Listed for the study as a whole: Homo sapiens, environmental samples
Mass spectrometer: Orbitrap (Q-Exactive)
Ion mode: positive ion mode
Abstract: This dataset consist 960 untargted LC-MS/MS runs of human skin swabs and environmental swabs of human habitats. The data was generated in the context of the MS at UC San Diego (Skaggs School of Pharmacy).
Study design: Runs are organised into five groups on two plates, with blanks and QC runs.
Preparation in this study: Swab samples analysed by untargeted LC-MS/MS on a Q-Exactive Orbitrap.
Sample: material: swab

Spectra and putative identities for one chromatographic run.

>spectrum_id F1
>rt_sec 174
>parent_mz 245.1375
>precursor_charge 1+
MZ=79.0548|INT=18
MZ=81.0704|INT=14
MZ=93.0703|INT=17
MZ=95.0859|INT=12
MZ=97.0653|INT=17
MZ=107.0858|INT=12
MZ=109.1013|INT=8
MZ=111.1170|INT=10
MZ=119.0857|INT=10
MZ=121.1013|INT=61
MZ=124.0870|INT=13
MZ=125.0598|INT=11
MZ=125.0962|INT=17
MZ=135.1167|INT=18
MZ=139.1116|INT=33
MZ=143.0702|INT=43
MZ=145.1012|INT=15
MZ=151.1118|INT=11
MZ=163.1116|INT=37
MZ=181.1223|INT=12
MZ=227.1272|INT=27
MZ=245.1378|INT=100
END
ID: Ion C12H21O5+, likely [M+H]+ of C12H20O5; structure open. (p = 0.83).
Annotated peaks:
  245.1378: C12H21O5+ precursor
  227.1272: C12H19O4+
  181.1223: C11H17O2+
  163.1116: C11H15O+
  151.1118: C10H15O+
  145.1012: C11H13+
  143.0702: C7H11O3+
  139.1116: C9H15O+
  135.1167: C10H15+
  125.0598: C7H9O2+
  121.1013: C9H13+
  119.0857: C9H11+
  111.1170: C8H15+
  109.1013: C8H13+
  107.0858: C8H11+
  97.0653: C6H9O+
  95.0859: C7H11+
  93.0703: C7H9+
  81.0704: C6H9+
  79.0548: C6H7+

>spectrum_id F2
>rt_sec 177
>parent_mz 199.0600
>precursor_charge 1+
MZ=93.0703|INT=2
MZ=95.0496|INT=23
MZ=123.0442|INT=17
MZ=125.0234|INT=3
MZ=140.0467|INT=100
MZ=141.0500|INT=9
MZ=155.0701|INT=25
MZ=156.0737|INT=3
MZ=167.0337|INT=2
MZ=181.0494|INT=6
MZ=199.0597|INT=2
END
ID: C9H10O5, seen as [M+H]+. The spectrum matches Syringic acid, COc1cc(C(=O)O)cc(OC)c1O (MSI level 2).
Annotated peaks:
  199.0597: C9H11O5+ precursor
  181.0494: C9H9O4+
  167.0337: C8H7O4+
  155.0701: C8H11O3+
  140.0467: C7H8O3+•
  125.0234: C6H5O3+
  123.0442: C7H7O2+
  95.0496: C6H7O+

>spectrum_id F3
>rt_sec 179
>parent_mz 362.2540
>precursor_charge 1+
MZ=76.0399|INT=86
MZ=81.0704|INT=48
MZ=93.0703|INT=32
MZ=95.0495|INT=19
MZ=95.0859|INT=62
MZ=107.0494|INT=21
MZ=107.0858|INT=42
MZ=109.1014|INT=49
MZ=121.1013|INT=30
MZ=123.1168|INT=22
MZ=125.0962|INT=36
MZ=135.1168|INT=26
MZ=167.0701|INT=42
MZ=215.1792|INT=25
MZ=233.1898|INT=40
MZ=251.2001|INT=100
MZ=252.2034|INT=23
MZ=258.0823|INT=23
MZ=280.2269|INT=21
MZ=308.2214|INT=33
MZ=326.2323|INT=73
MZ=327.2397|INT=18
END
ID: Ion C18H36NO6+, likely [M+H]+ of C18H35NO6; structure open. Likely class: Carboxylic acids and derivatives. (p = 0.95).
Annotated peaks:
  326.2323: C18H32NO4+
  308.2214: C18H30NO3+
  280.2269: C17H30NO2+
  251.2001: C16H27O2+
  233.1898: C16H25O+
  215.1792: C16H23+
  167.0701: C9H11O3+
  135.1168: C10H15+
  123.1168: C9H15+
  121.1013: C9H13+
  109.1014: C8H13+
  107.0858: C8H11+
  107.0494: C7H7O+
  95.0859: C7H11+
  95.0495: C6H7O+
  93.0703: C7H9+
  81.0704: C6H9+
  76.0399: C2H6NO2+
Candidates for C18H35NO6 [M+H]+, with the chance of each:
  O=C(O)CNC(=O)CCCCCCCC(O)C(O)CCCCCCO (in silico) 16%
  not listed 84%
